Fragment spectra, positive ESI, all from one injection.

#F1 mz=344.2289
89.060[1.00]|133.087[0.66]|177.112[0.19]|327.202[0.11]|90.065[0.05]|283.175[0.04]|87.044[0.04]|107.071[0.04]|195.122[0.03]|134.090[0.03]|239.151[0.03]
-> heptaethylene glycol, OCCOCCOCCOCCOCCOCCOCCO; C14H30O8, [M+NH4]+. No standard was run. Likely class: Organooxygen compounds. (p = 0.96). RT 2.9 min.
Candidates for C14H30O8 [M+NH4]+, with the chance of each: heptaethylene glycol, OCCOCCOCCOCCOCCOCCOCCO (0.96); other (0.04)
Annotated peaks: 89.060: C4H9O2+ (*CCOCCO); 133.087: C6H13O3+ (*CCOCCOCCO); 177.112: C8H17O4+ (*CCOCCOCCOCCO); 283.175: C12H27O7+ (*OCCOCCOCCOCCOCCOCCO); 327.202: C14H31O8+ (NH3 lost)

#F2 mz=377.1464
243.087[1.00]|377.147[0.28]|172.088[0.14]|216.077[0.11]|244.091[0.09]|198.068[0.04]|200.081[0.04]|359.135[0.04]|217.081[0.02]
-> Riboflavin, C17H20N4O6, [M+H]+, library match (level 2). SMILES Cc1cc2nc3c(=O)[nH]c(=O)nc-3n(CC(O)C(O)C(O)CO)c2cc1C. RT 3.0 min.
Annotated peaks: 172.088: C10H10N3+; 198.068: C11H8N3O+; 200.081: C11H10N3O+; 359.135: C17H19N4O5+ (H2O lost); 377.147: C17H21N4O6+ precursor

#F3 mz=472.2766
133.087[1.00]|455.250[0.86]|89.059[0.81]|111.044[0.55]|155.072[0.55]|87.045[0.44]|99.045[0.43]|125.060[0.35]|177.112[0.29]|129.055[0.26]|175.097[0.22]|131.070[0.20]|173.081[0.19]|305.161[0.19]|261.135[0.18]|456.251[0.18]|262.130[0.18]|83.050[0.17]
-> Likely formula C20H38O11 ([M+NH4]+, ion C20H42NO11+). (p = 0.94). RT 3.1 min.
Candidates for C20H38O11 [M+NH4]+, with the chance of each: OCCOCCOCCOCCOC1COC2C(OCCOCCOCCO)COC12 (in silico) (0.12); OCCOCCOCCOCCOC=COC=COCCOCCOCCOCCO (in silico) (0.03); other (0.85)
Annotated peaks: 83.050: C5H7O+; 87.045: C4H7O2+; 89.059: C4H9O2+; 99.045: C5H7O2+; 111.044: C6H7O2+; 125.060: C7H9O2+; 129.055: C6H9O3+; 131.070: C6H11O3+; 133.087: C6H13O3+; 155.072: C8H11O3+; 173.081: C8H13O4+; 175.097: C8H15O4+; 177.112: C8H17O4+; 455.250: C20H39O11+ (NH3 lost)

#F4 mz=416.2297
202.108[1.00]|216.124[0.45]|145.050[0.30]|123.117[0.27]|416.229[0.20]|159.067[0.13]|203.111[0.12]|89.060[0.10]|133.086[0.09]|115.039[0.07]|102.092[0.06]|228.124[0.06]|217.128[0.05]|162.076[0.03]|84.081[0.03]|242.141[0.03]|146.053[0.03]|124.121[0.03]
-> Likely formula C20H33NO8 ([M+H]+, ion C20H34NO8+). (p = 0.95). RT 3.2 min.
Annotated peaks: 89.060: C4H9O2+; 102.092: C5H12NO+; 115.039: C5H7O3+; 123.117: C9H15+; 133.086: C6H13O3+; 145.050: C6H9O4+; 159.067: C7H11O4+; 202.108: C9H16NO4+; 216.124: C10H18NO4+; 228.124: C11H18NO4+; 416.229: C20H34NO8+ precursor

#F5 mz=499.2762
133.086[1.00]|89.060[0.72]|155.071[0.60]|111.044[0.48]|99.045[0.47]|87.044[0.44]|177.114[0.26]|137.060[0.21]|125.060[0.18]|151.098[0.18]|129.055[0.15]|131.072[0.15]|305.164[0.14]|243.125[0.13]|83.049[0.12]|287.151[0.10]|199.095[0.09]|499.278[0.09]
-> Likely formula C22H42O12 ([M+H]+, ion C22H43O12+). (p = 0.91). RT 3.2 min.
Candidates for C22H42O12 [M+H]+, with the chance of each: OCCOCCOCCOCCOC1COC2C(OCCOCCOCCOCCO)COC12 (0.43); O=C(CCCCC(=O)OCCOCCOCCOCCO)OCCOCCOCCOCCO (0.11); other (0.46)
Annotated peaks: 83.049: C5H7O+; 87.044: C4H7O2+; 89.060: C4H9O2+; 99.045: C5H7O2+; 111.044: C6H7O2+; 125.060: C7H9O2+; 129.055: C6H9O3+; 131.072: C6H11O3+; 133.086: C6H13O3+; 137.060: C8H9O2+; 151.098: C6H15O4+; 155.071: C8H11O3+; 177.114: C8H17O4+; 243.125: C12H19O5+; 499.278: C22H43O12+ precursor

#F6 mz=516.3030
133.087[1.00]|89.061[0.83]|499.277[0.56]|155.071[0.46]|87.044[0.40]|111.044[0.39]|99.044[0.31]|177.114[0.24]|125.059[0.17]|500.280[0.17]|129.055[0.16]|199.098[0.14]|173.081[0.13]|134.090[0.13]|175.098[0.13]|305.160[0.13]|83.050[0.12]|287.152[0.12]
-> Likely formula C22H42O12 ([M+NH4]+, ion C22H46NO12+). (p = 0.92). RT 3.2 min.
Candidates for C22H42O12 [M+NH4]+, with the chance of each: OCCOCCOCCOCCOC1COC2C(OCCOCCOCCOCCO)COC12 (0.35); O=C(CCCCC(=O)OCCOCCOCCOCCO)OCCOCCOCCOCCO (0.16); other (0.49)
Annotated peaks: 83.050: C5H7O+; 87.044: C4H7O2+; 89.061: C4H9O2+; 99.044: C5H7O2+; 111.044: C6H7O2+; 125.059: C7H9O2+; 129.055: C6H9O3+; 133.087: C6H13O3+; 155.071: C8H11O3+; 173.081: C8H13O4+; 175.098: C8H15O4+; 177.114: C8H17O4+; 199.098: C10H15O4+; 499.277: C22H43O12+ (NH3 lost)

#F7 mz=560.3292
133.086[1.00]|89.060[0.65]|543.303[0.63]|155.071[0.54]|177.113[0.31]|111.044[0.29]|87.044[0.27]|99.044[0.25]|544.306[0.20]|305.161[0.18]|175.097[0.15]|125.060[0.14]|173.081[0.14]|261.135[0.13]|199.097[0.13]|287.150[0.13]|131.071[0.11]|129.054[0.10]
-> Likely formula C24H46O13 ([M+NH4]+, ion C24H50NO13+). (p = 0.98). RT 3.3 min.
Annotated peaks: 87.044: C4H7O2+; 89.060: C4H9O2+; 99.044: C5H7O2+; 111.044: C6H7O2+; 125.060: C7H9O2+; 129.054: C6H9O3+; 131.071: C6H11O3+; 133.086: C6H13O3+; 155.071: C8H11O3+; 173.081: C8H13O4+; 175.097: C8H15O4+; 177.113: C8H17O4+; 199.097: C10H15O4+; 261.135: C12H21O6+; 287.150: C14H23O6+; 305.161: C14H25O7+; 543.303: C24H47O13+ (NH3 lost)

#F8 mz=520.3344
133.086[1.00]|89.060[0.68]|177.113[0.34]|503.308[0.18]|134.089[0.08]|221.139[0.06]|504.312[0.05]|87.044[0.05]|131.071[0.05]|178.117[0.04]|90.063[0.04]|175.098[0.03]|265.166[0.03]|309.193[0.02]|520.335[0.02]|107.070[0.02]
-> [M+NH4]+ of undecaethylene glycol (C22H46O12); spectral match. OCCOCCOCCOCCOCCOCCOCCOCCOCCOCCOCCO. RT 3.3 min.
Annotated peaks: 87.044: C4H7O2+; 89.060: C4H9O2+ (*CCOCCO); 131.071: C6H11O3+; 133.086: C6H13O3+ (*CCOCCOCCO); 175.098: C8H15O4+; 177.113: C8H17O4+ (*CCOCCOCCOCCO); 221.139: C10H21O5+ (*CCOCCOCCOCCOCCO); 503.308: C22H47O12+ (NH3 lost); 520.335: C22H50NO12+ precursor

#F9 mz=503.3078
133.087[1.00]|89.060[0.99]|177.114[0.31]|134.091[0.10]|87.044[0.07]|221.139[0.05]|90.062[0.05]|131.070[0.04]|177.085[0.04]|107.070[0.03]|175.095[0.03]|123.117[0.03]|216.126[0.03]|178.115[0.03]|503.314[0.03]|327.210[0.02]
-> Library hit: undecaethylene glycol; C22H46O12; [M+H]+; OCCOCCOCCOCCOCCOCCOCCOCCOCCOCCOCCO. Possibly an in-source product of F8. RT 3.3 min.
Annotated peaks: 87.044: C4H7O2+; 89.060: C4H9O2+ (*CCOCCO); 107.070: C4H11O3+ (*OCCOCCO); 131.070: C6H11O3+; 133.087: C6H13O3+ (*CCOCCOCCO); 177.114: C8H17O4+ (*CCOCCOCCOCCO); 221.139: C10H21O5+ (*CCOCCOCCOCCOCCO); 503.314: C22H47O12+ precursor

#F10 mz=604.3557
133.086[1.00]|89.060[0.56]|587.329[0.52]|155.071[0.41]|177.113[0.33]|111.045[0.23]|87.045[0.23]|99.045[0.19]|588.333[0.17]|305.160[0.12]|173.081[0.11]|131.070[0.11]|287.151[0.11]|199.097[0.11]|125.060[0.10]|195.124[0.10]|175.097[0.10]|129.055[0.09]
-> Likely formula C26H50O14 ([M+NH4]+, ion C26H54NO14+). (p = 0.95). RT 3.4 min.
Annotated peaks: 87.045: C4H7O2+; 89.060: C4H9O2+; 99.045: C5H7O2+; 111.045: C6H7O2+; 125.060: C7H9O2+; 129.055: C6H9O3+; 131.070: C6H11O3+; 133.086: C6H13O3+; 155.071: C8H11O3+; 173.081: C8H13O4+; 175.097: C8H15O4+; 177.113: C8H17O4+; 195.124: C8H19O5+; 199.097: C10H15O4+; 287.151: C14H23O6+; 305.160: C14H25O7+; 587.329: C26H51O14+ (NH3 lost)

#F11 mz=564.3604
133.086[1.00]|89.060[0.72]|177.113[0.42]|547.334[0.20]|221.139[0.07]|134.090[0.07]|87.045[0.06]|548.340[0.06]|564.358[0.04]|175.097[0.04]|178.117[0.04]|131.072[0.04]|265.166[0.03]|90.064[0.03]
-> Putatively dodecaethylene glycol (C24H50O13, [M+NH4]+): OCCOCCOCCOCCOCCOCCOCCOCCOCCOCCOCCOCCO. RT 3.4 min.
Annotated peaks: 87.045: C4H7O2+; 89.060: C4H9O2+ (*CCOCCO); 131.072: C6H11O3+; 133.086: C6H13O3+ (*CCOCCOCCO); 175.097: C8H15O4+; 177.113: C8H17O4+ (*CCOCCOCCOCCO); 221.139: C10H21O5+ (*CCOCCOCCOCCOCCO); 265.166: C12H25O6+ (*CCOCCOCCOCCOCCOCCO); 547.334: C24H51O13+ (NH3 lost); 564.358: C24H54NO13+ precursor

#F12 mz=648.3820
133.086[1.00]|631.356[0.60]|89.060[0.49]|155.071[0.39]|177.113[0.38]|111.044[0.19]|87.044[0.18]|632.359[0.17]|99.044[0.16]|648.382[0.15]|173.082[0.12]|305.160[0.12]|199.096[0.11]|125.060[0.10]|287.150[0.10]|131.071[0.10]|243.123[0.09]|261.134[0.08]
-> Likely formula C28H54O15 ([M+NH4]+, ion C28H58NO15+). (p = 0.94). RT 3.4 min.
Candidates for C28H54O15 [M+NH4]+, with the chance of each: OCCOCCOCCOCCOCCOCCOC1COC2C(OCCOCCOCCOCCOCCO)COC12 (in silico) (0.08); O=C(O)CCCCC(=O)OCCOCCOCCOCCOCCOCCOCCOCCOCCOCCOCCO (0.05); other (0.87)
Annotated peaks: 87.044: C4H7O2+; 89.060: C4H9O2+; 99.044: C5H7O2+; 111.044: C6H7O2+; 125.060: C7H9O2+; 131.071: C6H11O3+; 133.086: C6H13O3+; 155.071: C8H11O3+; 173.082: C8H13O4+; 177.113: C8H17O4+; 199.096: C10H15O4+; 243.123: C12H19O5+; 261.134: C12H21O6+; 287.150: C14H23O6+; 305.160: C14H25O7+; 631.356: C28H55O15+ (NH3 lost); 648.382: C28H58NO15+ precursor

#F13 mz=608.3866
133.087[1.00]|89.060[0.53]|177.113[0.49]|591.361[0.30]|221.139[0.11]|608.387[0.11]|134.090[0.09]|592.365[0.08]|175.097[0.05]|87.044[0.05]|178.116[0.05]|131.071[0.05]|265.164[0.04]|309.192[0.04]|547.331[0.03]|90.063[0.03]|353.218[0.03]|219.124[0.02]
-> Level 3: C26H54O14 | [M+NH4]+ | HO-PEG13-OH or isomer | OCCOCCOCCOCCOCCOCCOCCOCCOCCOCCOCCOCCOCCO. RT 3.4 min.
Annotated peaks: 87.044: C4H7O2+; 89.060: C4H9O2+; 133.087: C6H13O3+; 177.113: C8H17O4+; 219.124: C10H19O5+; 221.139: C10H21O5+; 265.164: C12H25O6+; 309.192: C14H29O7+; 608.387: C26H58NO14+ precursor

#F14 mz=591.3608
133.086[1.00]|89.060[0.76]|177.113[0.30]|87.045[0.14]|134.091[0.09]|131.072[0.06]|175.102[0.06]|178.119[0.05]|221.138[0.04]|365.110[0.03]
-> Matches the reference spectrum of HO-PEG13-OH. Formula C26H54O14, ion [M+H]+, structure OCCOCCOCCOCCOCCOCCOCCOCCOCCOCCOCCOCCOCCO. Regioisomers cannot be ruled out by MS2. May be an in-source fragment of F13. RT 3.5 min.
Annotated peaks: 87.045: C4H7O2+; 89.060: C4H9O2+ (*CCOCCO); 131.072: C6H11O3+; 133.086: C6H13O3+ (*CCOCCOCCO); 177.113: C8H17O4+ (*CCOCCOCCOCCO); 221.138: C10H21O5+ (*CCOCCOCCOCCOCCO)

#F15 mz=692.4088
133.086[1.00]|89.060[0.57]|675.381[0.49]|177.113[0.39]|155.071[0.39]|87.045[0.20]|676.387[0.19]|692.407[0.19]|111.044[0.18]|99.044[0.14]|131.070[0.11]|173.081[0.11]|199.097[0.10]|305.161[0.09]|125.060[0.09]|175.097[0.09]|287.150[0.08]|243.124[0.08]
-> Likely formula C30H58O16 ([M+NH4]+, ion C30H62NO16+). (p = 0.92). RT 3.5 min.
Candidates for C30H58O16 [M+NH4]+, with the chance of each: OCCOCCOCCOCCOCCOCCOC1COC2C(OCCOCCOCCOCCOCCOCCO)COC12 (in silico) (0.08); O=C(O)CCCCC(=O)OCCOCCOCCOCCOCCOCCOCCOCCOCCOCCOCCOCCO (0.04); O=C(CCCCC(=O)OCCOCCOCCOCCOCCOCCO)OCCOCCOCCOCCOCCOCCO (in silico) (0.03); other (0.85)
Annotated peaks: 87.045: C4H7O2+; 89.060: C4H9O2+; 99.044: C5H7O2+; 111.044: C6H7O2+; 125.060: C7H9O2+; 131.070: C6H11O3+; 133.086: C6H13O3+; 155.071: C8H11O3+; 173.081: C8H13O4+; 175.097: C8H15O4+; 177.113: C8H17O4+; 199.097: C10H15O4+; 243.124: C12H19O5+; 287.150: C14H23O6+; 305.161: C14H25O7+; 675.381: C30H59O16+ (NH3 lost); 692.407: C30H62NO16+ precursor

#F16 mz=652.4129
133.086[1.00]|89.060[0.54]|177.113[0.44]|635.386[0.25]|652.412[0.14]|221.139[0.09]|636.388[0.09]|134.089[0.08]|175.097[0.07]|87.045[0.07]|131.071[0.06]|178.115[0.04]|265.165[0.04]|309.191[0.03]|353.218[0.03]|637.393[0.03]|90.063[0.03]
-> C28H58O15, [M+NH4]+: HO-PEG14-OH or an isomer (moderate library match). OCCOCCOCCOCCOCCOCCOCCOCCOCCOCCOCCOCCOCCOCCO. RT 3.5 min.
Annotated peaks: 87.045: C4H7O2+; 89.060: C4H9O2+; 131.071: C6H11O3+; 133.086: C6H13O3+; 175.097: C8H15O4+; 177.113: C8H17O4+; 221.139: C10H21O5+; 353.218: C16H33O8+; 635.386: C28H59O15+ (NH3 lost); 652.412: C28H62NO15+ precursor

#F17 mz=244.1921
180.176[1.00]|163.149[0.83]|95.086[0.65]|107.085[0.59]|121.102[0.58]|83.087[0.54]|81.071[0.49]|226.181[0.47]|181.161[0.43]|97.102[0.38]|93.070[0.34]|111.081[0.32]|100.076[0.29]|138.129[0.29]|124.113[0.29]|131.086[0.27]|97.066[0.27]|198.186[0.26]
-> Ion formula C13H26NO3+; adduct and structure open. Likely class: Fatty Acyls. (p = 1.00). RT 4.7 min.
Annotated peaks: 81.071: C6H9+; 83.087: C6H11+; 93.070: C7H9+; 95.086: C7H11+; 97.066: C6H9O+; 97.102: C7H13+; 100.076: C5H10NO+; 107.085: C8H11+; 111.081: C7H11O+; 121.102: C9H13+; 124.113: C8H14N+; 131.086: C10H11+; 138.129: C9H16N+; 163.149: C12H19+ (CH7NO3 lost); 180.176: C12H22N+ (CH2O2 + H2O lost); 181.161: C12H21O+ (CH5NO2 lost); 198.186: C12H24NO+ (CH2O2 lost); 226.181: C13H24NO2+ (H2O lost)

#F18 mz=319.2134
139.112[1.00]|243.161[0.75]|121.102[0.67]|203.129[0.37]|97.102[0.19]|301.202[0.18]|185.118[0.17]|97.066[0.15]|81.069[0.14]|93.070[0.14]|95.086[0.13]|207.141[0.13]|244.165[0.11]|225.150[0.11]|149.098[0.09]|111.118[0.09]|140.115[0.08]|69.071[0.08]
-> Likely formula C16H30O6 ([M+H]+, ion C16H31O6+). Likely class: Fatty Acyls. (p = 0.95). RT 4.8 min.
Candidates for C16H30O6 [M+H]+, with the chance of each: bis(3-hydroxypropyl) decanedioate, O=C(CCCCCCCCC(=O)OCCCO)OCCCO (0.45); bis(2-hydroxypropyl) decanedioate, CC(O)COC(=O)CCCCCCCCC(=O)OCC(C)O (0.09); other (0.46)
Annotated peaks: 69.071: C5H9+; 81.069: C6H9+; 93.070: C7H9+; 95.086: C7H11+; 97.066: C6H9O+; 97.102: C7H13+; 111.118: C8H15+; 121.102: C9H13+; 139.112: C9H15O+; 149.098: C10H13O+; 185.118: C10H17O3+; 203.129: C10H19O4+; 225.150: C13H21O3+ (C3H10O3 lost); 243.161: C13H23O4+ (C3H8O2 lost); 301.202: C16H29O5+ (H2O lost)

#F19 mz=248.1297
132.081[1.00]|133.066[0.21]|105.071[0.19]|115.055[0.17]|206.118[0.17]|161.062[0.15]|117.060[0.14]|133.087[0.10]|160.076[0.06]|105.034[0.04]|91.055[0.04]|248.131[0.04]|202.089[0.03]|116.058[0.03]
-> Likely formula C14H17NO3 ([M+H]+, ion C14H18NO3+). (p = 0.93). RT 5.2 min.
Annotated peaks: 105.071: C8H9+; 115.055: C9H7+; 132.081: C9H10N+; 133.066: C9H9O+; 160.076: C10H10NO+ (C4H8O2 lost); 161.062: C10H9O2+ (C4H9NO lost); 206.118: C12H16NO2+ (C2H2O lost); 248.131: C14H18NO3+ precursor

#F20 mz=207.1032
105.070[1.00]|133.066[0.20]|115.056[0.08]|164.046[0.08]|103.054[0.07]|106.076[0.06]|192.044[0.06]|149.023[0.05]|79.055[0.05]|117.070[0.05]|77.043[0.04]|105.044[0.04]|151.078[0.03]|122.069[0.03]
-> Ion formula C12H15O3+; adduct and structure open. (p = 0.99). RT 5.3 min.
Annotated peaks: 79.055: C6H7+; 103.054: C8H7+; 105.070: C8H9+; 115.056: C9H7+ (C3H8O3 lost); 117.070: C9H9+ (C3H6O3 lost); 133.066: C9H9O+ (C3H6O2 lost); 149.023: C8H5O3+ (C4H10 lost)

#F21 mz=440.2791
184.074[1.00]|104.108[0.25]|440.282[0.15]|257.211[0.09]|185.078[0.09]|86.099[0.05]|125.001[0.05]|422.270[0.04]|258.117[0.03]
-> Fragments are those of a lysophosphatidylcholine. Mass fits LPC 12:0, C20H42NO7P, as [M+H]+. RT 5.4 min.
Annotated peaks: 104.108: C5H14NO+; 125.001: C2H6O4P+; 184.074: C5H15NO4P+; 257.211: C15H29O3+; 422.270: C20H41NO6P+ (H2O lost); 440.282: C20H43NO7P+ precursor

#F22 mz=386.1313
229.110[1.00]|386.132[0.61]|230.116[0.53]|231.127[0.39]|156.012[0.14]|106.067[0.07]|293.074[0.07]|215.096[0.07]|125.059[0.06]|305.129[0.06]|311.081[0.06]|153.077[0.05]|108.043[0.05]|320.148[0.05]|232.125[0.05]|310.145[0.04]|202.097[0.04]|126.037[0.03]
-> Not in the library, but it fragments like Sulfapyrazole (Cc1cc(NS(=O)(=O)c2ccc(N)cc2)n(-c2ccccc2)n1) offset by +57.0215 = +C2H3NO. 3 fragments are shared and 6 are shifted. That gives C18H19N5O3S ([M+H]+). The link is tentative. RT 5.5 min.
Annotated peaks: 156.012: C6H6NO2S+; 202.097: C11H12N3O+; 229.110: C12H13N4O+; 386.132: C18H20N5O3S+ precursor

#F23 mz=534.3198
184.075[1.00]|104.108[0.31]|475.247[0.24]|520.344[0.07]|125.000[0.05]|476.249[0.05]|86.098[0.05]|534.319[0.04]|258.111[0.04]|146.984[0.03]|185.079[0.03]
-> Ion formula C24H50NNaO8P+; adduct and structure open. Likely class: Glycerophospholipids. Another ion of the same compound would help confirm this. (p = 0.98). RT 5.5 min.
Annotated peaks: 86.098: C5H12N+; 104.108: C5H14NO+; 475.247: C21H41NaO8P+ (C3H9N lost); 534.319: C24H50NNaO8P+ precursor

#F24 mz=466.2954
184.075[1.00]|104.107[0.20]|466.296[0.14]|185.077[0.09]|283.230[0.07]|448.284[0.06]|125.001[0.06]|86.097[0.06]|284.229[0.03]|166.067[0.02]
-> LPC 14:1, C22H44NO7P, [M+H]+; lysophosphatidylcholine by its class-specific fragments. RT 5.8 min.
Annotated peaks: 86.097: C5H12N+; 104.107: C5H14NO+; 125.001: C2H6O4P+; 283.230: C17H31O3+; 448.284: C22H43NO6P+ (H2O lost); 466.296: C22H45NO7P+ precursor

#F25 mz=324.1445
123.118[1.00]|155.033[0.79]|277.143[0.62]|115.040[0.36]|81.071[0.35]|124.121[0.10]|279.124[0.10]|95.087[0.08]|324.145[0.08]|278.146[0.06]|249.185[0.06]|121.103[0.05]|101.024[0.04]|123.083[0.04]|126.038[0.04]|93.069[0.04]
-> Likely formula C14H23NO6 ([M+Na]+, ion C14H23NNaO6+). (p = 0.92). RT 6.0 min.
Annotated peaks: 81.071: C6H9+; 95.087: C7H11+; 101.024: C4H5O3+; 115.040: C5H7O3+; 123.118: C9H15+; 279.124: C13H20NaO5+ (CH3NO lost); 324.145: C14H23NNaO6+ precursor

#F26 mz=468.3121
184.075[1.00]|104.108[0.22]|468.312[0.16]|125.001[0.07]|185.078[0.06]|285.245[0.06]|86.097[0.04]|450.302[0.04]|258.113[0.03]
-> [M+H]+ of LPC 14:0, C22H46NO7P (rule-based lipid annotation). RT 6.0 min.
Annotated peaks: 86.097: C5H12N+; 104.108: C5H14NO+; 125.001: C2H6O4P+; 285.245: C17H33O3+; 468.312: C22H47NO7P+ precursor

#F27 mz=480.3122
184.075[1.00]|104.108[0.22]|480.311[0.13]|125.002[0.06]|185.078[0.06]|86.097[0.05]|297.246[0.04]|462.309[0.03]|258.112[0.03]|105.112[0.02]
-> LPC 15:1, C23H46NO7P, [M+H]+; lysophosphatidylcholine by its class-specific fragments. RT 6.0 min.
Annotated peaks: 86.097: C5H12N+; 104.108: C5H14NO+; 125.002: C2H6O4P+; 480.311: C23H47NO7P+ precursor

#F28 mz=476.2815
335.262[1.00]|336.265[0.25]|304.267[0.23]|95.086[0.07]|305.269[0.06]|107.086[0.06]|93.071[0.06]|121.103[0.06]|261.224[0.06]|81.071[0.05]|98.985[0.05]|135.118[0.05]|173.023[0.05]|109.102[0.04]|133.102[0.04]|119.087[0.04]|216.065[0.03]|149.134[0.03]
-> Level 3: LPE 18:3 | C23H42NO7P | [M+H]+. Double-bond position and branching are not determined. RT 6.1 min.
Annotated peaks: 81.071: C6H9+; 93.071: C7H9+; 95.086: C7H11+; 98.985: H4O4P+; 107.086: C8H11+; 109.102: C8H13+; 121.103: C9H13+; 133.102: C10H13+; 135.118: C10H15+; 261.224: C18H29O+; 304.267: C20H34NO+; 335.262: C21H35O3+

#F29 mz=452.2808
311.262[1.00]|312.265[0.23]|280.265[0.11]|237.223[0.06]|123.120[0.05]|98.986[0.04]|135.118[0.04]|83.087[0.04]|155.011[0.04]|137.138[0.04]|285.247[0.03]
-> [M+H]+ of LPE 16:1, C21H42NO7P (rule-based lipid annotation). RT 6.2 min.
Annotated peaks: 83.087: C6H11+; 98.986: H4O4P+; 135.118: C10H15+; 155.011: C3H8O5P+; 237.223: C16H29O+; 280.265: C18H34NO+; 311.262: C19H35O3+

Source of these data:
Source given for the study: food metagenome
Acquired on: maXis
Preparation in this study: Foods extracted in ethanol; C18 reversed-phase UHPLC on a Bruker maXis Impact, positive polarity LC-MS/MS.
This injection: method: C18 RP-UHPLC, positive mode, maXis Impact; dose: 1x dilution; material: food; extract: ethanol
Title: FOOD Project - Plate 1
Accession: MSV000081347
